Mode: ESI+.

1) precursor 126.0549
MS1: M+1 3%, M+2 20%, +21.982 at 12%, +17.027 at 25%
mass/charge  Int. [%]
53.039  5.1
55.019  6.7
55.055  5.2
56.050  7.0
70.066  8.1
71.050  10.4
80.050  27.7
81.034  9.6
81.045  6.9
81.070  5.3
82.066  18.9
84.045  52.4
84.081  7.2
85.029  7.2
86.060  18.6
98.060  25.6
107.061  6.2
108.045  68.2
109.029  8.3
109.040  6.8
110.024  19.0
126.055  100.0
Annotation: Ion C6H8NO2+, likely [M+H]+ of C6H7NO2; structure open. tR 11.7 min. Energy setting: 30.
Peak formulas, by exact mass: 126.055 C6H8NO2+ precursor | 110.024 C5H4NO2+ loss of CH4 | 109.029 C6H5O2+ loss of NH3 | 108.045 C6H6NO+ loss of H2O | 98.060 C5H8NO+ loss of CO | 85.029 C4H5O2+ loss of C2H3N | 84.045 C4H6NO+ loss of C2H2O | 82.066 C5H8N+ loss of CO2 | 81.034 C5H5O+ loss of CH3NO | 80.050 C5H6N+ loss of CH2O2 | 71.050 C4H7O+ loss of C2HNO | 70.066 C4H8N+ loss of C2O2 | 56.050 C3H6N+ loss of C3H2O2 | 55.055 C4H7+ loss of C2HNO2 | 55.019 C3H3O+ loss of C3H5NO | 53.039 C4H5+ loss of C2H3NO2

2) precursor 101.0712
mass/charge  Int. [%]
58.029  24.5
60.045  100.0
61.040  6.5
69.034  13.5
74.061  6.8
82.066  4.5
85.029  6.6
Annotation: Ion formula C4H9N2O+; adduct and structure open. tR 11.8 min. Energy setting: 30.
Peak formulas, by exact mass: 74.061 C3H8NO+ loss of HCN | 60.045 C2H6NO+ loss of C2H3N | 58.029 C2H4NO+ loss of C2H5N

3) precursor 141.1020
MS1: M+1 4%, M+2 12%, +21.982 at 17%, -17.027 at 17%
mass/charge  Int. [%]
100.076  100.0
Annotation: Ion formula C7H13N2O+; adduct and structure open. tR 11.8 min. Energy setting: 30.
Peak formulas, by exact mass: 100.076 C5H10NO+ loss of C2H3N

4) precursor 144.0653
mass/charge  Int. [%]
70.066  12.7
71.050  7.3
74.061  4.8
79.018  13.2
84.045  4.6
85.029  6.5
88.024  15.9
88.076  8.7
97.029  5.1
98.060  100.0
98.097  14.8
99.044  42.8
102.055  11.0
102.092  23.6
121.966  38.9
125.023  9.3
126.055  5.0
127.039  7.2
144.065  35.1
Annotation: Ion formula C6H10NO3+; adduct and structure open. tR 11.8 min. Energy setting: 30.
Peak formulas, by exact mass: 144.065 C6H10NO3+ precursor | 127.039 C6H7O3+ loss of NH3 | 126.055 C6H8NO2+ loss of H2O | 102.055 C4H8NO2+ loss of C2H2O | 99.044 C5H7O2+ loss of CH3NO | 98.060 C5H8NO+ loss of CH2O2 | 97.029 C5H5O2+ loss of CH5NO | 88.076 C4H10NO+ loss of C2O2 | 85.029 C4H5O2+ loss of C2H5NO | 84.045 C4H6NO+ loss of C2H4O2 | 79.018 C5H3O+ loss of CH7NO2 | 74.061 C3H8NO+ loss of C3H2O2 | 71.050 C4H7O+ loss of C2H3NO2 | 70.066 C4H8N+ loss of C2H2O3

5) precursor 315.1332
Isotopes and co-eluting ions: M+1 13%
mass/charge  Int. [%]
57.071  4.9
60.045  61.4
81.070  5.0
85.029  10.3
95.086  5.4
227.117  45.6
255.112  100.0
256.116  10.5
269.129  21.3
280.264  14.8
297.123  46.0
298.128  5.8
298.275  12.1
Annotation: Ion C17H19N2O4+, likely [M+H]+ of C17H18N2O4; structure open. tR 11.9 min. Energy setting: 30.
Peak formulas, by exact mass: 297.123 C17H17N2O3+ loss of H2O | 269.129 C16H17N2O2+ loss of CH2O2 | 255.112 C15H15N2O2+ loss of C2H4O2 | 95.086 C7H11+ | 85.029 C4H5O2+ | 81.070 C6H9+ | 60.045 C2H6NO+ | 57.071 C4H9+

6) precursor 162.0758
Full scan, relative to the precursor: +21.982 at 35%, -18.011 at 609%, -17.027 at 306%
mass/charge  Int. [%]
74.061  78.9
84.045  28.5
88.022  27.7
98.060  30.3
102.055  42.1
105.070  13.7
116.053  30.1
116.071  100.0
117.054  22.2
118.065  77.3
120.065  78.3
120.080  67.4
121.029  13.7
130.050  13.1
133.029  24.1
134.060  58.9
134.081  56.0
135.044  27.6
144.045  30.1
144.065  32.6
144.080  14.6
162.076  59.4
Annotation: Ion C6H12NO4+, likely [M+H]+ of C6H11NO4; structure open. tR 11.9 min. Energy setting: 30.
Peak formulas, by exact mass: 162.076 C6H12NO4+ precursor | 144.065 C6H10NO3+ loss of H2O | 134.081 C5H12NO3+ loss of CO | 130.050 C5H8NO3+ loss of CH4O | 120.065 C4H10NO3+ loss of C2H2O | 117.054 C5H9O3+ loss of CH3NO | 116.071 C5H10NO2+ loss of CH2O2 | 102.055 C4H8NO2+ loss of C2H4O2 | 98.060 C5H8NO+ loss of CH2O2 + H2O | 84.045 C4H6NO+ loss of C2H6O3 | 74.061 C3H8NO+ loss of C3H4O3

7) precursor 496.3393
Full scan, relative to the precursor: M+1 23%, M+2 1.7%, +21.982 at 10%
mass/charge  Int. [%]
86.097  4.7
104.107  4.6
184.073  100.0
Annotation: Level 3: LPC 16:0 | C24H50NO7P | [M+H]+. tR 11.9 min. Energy setting: 30.
Peak formulas, by exact mass: 184.073 C5H15NO4P+ | 104.107 C5H14NO+ | 86.097 C5H12N+

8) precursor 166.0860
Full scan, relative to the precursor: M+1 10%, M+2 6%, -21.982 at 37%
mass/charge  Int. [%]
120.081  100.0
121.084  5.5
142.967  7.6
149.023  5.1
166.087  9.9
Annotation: Ion formula C9H12NO2+; adduct and structure open. tR 11.9 min. Energy setting: 30.
Peak formulas, by exact mass: 166.087 C9H12NO2+ precursor | 120.081 C8H10N+ loss of CH2O2

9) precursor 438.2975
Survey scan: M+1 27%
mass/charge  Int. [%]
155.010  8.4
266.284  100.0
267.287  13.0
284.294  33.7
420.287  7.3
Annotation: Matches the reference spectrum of LPE O-16:1: C21H44NO6P, ion [M+H]+. tR 11.9 min. Energy setting: 30.
Peak formulas, by exact mass: 420.287 C21H43NO5P+ loss of H2O | 284.294 C18H38NO+ loss of C3H7O5P | 266.284 C18H36N+ loss of C3H9O6P | 155.010 C3H8O5P+

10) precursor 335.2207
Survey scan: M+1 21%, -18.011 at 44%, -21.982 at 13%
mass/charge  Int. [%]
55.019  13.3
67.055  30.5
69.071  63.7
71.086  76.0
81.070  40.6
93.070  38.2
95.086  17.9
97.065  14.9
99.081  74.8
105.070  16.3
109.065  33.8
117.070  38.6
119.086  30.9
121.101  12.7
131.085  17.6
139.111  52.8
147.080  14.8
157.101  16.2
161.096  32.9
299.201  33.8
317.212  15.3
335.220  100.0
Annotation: Unknown. tR 11.9 min. Energy setting: 30.

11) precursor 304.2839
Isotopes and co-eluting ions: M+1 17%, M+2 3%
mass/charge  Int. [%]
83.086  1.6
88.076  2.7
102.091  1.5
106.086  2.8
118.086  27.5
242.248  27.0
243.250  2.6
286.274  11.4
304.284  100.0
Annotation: Ion C17H38NO3+, likely [M+H]+ of C17H37NO3; structure open. tR 11.9 min. Energy setting: 30.
Chance of each structure for C17H37NO3 [M+H]+: CCCCCCCCCCC(O)CCN(CCO)CCO (in silico) 0.15 | CCCCCCCCCCCC(O)CN(CCO)CCO (in silico) 0.07 | other 0.78
Peak formulas, by exact mass: 304.284 C17H38NO3+ precursor | 286.274 C17H36NO2+ loss of H2O | 242.248 C15H32NO+ loss of C2H6O2 | 118.086 C5H12NO2+ loss of C12H26O | 106.086 C4H12NO2+ loss of C13H26O | 102.091 C5H12NO+ | 88.076 C4H10NO+ | 83.086 C6H11+

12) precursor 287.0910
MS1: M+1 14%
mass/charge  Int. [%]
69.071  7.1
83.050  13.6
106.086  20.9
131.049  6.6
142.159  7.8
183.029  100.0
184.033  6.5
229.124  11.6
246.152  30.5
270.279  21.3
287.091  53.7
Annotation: Ion C16H15O5+, likely [M+H]+ of C16H14O5; structure open. tR 12.0 min. Energy setting: 30.
Peak formulas, by exact mass: 287.091 C16H15O5+ precursor | 183.029 C8H7O5+ loss of C8H8 | 131.049 C9H7O+ loss of C7H8O4 | 83.050 C5H7O+ | 69.071 C5H9+

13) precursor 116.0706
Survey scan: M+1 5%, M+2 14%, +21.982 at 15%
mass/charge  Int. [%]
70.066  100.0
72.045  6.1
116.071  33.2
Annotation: Ion formula C5H10NO2+; adduct and structure open. tR 12.0 min. Energy setting: 30.
Peak formulas, by exact mass: 116.071 C5H10NO2+ precursor | 72.045 C3H6NO+ loss of C2H4O | 70.066 C4H8N+ loss of CH2O2

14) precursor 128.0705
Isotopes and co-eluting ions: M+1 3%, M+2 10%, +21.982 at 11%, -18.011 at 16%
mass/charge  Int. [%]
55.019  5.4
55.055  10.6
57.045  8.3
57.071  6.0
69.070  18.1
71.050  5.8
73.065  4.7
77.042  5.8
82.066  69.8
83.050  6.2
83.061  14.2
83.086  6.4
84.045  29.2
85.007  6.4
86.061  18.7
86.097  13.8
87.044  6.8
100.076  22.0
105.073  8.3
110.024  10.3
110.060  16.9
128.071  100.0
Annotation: Ion formula C6H10NO2+; adduct and structure open. tR 12.0 min. Energy setting: 30.
Peak formulas, by exact mass: 128.071 C6H10NO2+ precursor | 110.060 C6H8NO+ loss of H2O | 100.076 C5H10NO+ loss of CO | 87.044 C4H7O2+ loss of C2H3N | 86.061 C4H8NO+ loss of C2H2O | 84.045 C4H6NO+ loss of C2H4O | 83.050 C5H7O+ loss of CH3NO | 82.066 C5H8N+ loss of CH2O2 | 73.065 C4H9O+ loss of C2HNO | 71.050 C4H7O+ loss of C2H3NO | 69.070 C5H9+ loss of CHNO2 | 57.071 C4H9+ loss of C2HNO2 | 55.055 C4H7+ loss of C2H3NO2 | 55.019 C3H3O+ loss of C3H7NO

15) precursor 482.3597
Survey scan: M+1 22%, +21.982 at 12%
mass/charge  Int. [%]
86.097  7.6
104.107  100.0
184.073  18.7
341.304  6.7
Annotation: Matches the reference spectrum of LPC O-16:0: C24H52NO6P, ion [M+H]+. tR 12.0 min. Energy setting: 30.
Peak formulas, by exact mass: 184.073 C5H15NO4P+ | 104.107 C5H14NO+ | 86.097 C5H12N+

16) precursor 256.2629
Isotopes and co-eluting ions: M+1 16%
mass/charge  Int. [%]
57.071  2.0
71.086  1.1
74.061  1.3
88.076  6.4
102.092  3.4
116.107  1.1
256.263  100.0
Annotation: Palmitamide, C16H33NO, [M+H]+, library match (level 2). SMILES CCCCCCCCCCCCCCCC(N)=O Chain, branch and double-bond positions are not determined. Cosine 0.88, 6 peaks. tR 12.1 min. Energy setting: 30.
Peak formulas, by exact mass: 256.263 C16H34NO+ precursor | 116.107 C6H14NO+ loss of C10H20 | 102.092 C5H12NO+ loss of C11H22 | 88.076 C4H10NO+ loss of C12H24 | 74.061 C3H8NO+ loss of C13H26 | 71.086 C5H11+ loss of C11H23NO | 57.071 C4H9+ loss of C12H25NO

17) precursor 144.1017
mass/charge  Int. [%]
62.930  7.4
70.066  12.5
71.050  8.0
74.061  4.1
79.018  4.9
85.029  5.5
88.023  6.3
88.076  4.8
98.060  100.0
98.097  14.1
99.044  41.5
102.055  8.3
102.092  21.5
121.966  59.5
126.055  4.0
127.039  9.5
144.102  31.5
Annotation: Ion formula C7H14NO2+; adduct and structure open. tR 12.1 min. Energy setting: 30.
Peak formulas, by exact mass: 144.102 C7H14NO2+ precursor | 102.092 C5H12NO+ loss of C2H2O | 102.055 C4H8NO2+ loss of C3H6 | 99.044 C5H7O2+ loss of C2H7N | 98.097 C6H12N+ loss of CH2O2 | 98.060 C5H8NO+ loss of C2H6O | 88.076 C4H10NO+ loss of C3H4O | 85.029 C4H5O2+ loss of C3H9N | 79.018 C5H3O+ loss of C2H11NO | 74.061 C3H8NO+ loss of C4H6O | 71.050 C4H7O+ loss of C3H7NO | 70.066 C4H8N+ loss of C3H6O2

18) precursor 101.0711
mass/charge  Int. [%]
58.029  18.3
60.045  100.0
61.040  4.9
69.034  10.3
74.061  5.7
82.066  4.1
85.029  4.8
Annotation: Ion formula C4H9N2O+; adduct and structure open. tR 12.2 min. Energy setting: 30.
Peak formulas, by exact mass: 74.061 C3H8NO+ loss of HCN | 60.045 C2H6NO+ loss of C2H3N | 58.029 C2H4NO+ loss of C2H5N

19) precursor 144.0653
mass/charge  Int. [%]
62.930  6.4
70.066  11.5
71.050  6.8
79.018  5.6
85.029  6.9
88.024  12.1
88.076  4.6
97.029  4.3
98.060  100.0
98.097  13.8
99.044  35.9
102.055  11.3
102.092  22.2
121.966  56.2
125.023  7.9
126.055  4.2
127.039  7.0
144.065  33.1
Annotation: Ion formula C6H10NO3+; adduct and structure open. tR 12.2 min. Energy setting: 30.
Peak formulas, by exact mass: 144.065 C6H10NO3+ precursor | 127.039 C6H7O3+ loss of NH3 | 126.055 C6H8NO2+ loss of H2O | 102.055 C4H8NO2+ loss of C2H2O | 99.044 C5H7O2+ loss of CH3NO | 98.060 C5H8NO+ loss of CH2O2 | 97.029 C5H5O2+ loss of CH5NO | 88.076 C4H10NO+ loss of C2O2 | 85.029 C4H5O2+ loss of C2H5NO | 79.018 C5H3O+ loss of CH7NO2 | 71.050 C4H7O+ loss of C2H3NO2 | 70.066 C4H8N+ loss of C2H2O3

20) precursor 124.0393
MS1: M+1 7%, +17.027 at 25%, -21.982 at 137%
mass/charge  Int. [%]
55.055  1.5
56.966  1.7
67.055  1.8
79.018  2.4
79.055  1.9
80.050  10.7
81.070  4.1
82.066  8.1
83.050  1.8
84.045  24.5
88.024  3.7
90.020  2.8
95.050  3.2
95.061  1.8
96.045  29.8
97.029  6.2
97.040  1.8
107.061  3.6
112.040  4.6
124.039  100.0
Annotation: Ion formula C6H6NO2+; adduct and structure open. tR 12.3 min. Energy setting: 30.
Chance of each structure for C6H5NO2 [M+H]+: nicotinic acid, O=C(O)c1cccnc1 0.30 | other 0.70
Peak formulas, by exact mass: 124.039 C6H6NO2+ precursor | 97.029 C5H5O2+ loss of HCN | 96.045 C5H6NO+ loss of CO | 80.050 C5H6N+ loss of CO2 | 79.018 C5H3O+ loss of CH3NO

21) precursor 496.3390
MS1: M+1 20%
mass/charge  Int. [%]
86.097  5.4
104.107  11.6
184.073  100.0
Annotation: Lipid: LPC 16:0 (C24H50NO7P, [M+H]+). tR 12.3 min. Energy setting: 30.
Peak formulas, by exact mass: 184.073 C5H15NO4P+ | 104.107 C5H14NO+ | 86.097 C5H12N+

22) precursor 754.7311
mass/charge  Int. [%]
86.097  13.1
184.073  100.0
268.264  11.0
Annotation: Not annotated. tR 12.3 min. Energy setting: 30.

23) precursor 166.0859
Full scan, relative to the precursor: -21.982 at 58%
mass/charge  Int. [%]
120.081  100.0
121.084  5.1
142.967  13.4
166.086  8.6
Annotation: Ion formula C9H12NO2+; adduct and structure open. Likely class: Carboxylic acids and derivatives. tR 12.3 min. Energy setting: 30.
Peak formulas, by exact mass: 166.086 C9H12NO2+ precursor | 120.081 C8H10N+ loss of CH2O2

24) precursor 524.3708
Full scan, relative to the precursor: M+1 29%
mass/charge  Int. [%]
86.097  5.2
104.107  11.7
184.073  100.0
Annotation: Fragments are those of a lysophosphatidylcholine. Mass fits LPC 18:0, C26H54NO7P, as [M+H]+. tR 12.3 min. Energy setting: 30.
Peak formulas, by exact mass: 184.073 C5H15NO4P+ | 104.107 C5H14NO+ | 86.097 C5H12N+

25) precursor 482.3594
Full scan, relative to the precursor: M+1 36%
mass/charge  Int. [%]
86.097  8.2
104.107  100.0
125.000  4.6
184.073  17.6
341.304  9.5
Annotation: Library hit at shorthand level: LPC O-16:0 | C24H52NO6P | [M+H]+. tR 12.4 min. Energy setting: 30.
Peak formulas, by exact mass: 184.073 C5H15NO4P+ | 125.000 C2H6O4P+ | 104.107 C5H14NO+ | 86.097 C5H12N+

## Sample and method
Sample origin: Mus musculus
Mass spectrometer: Thermo Q Exactive Orbitrap
Sample metadata: treatment: unilateral ischemia-reperfusion (UIR); material: kidney; strain: C57BL/6; method: positive mode; time: day 21 after surgery; chromatography: Reversed phase; ACQUITY UPLC® HSS T3 column
Title: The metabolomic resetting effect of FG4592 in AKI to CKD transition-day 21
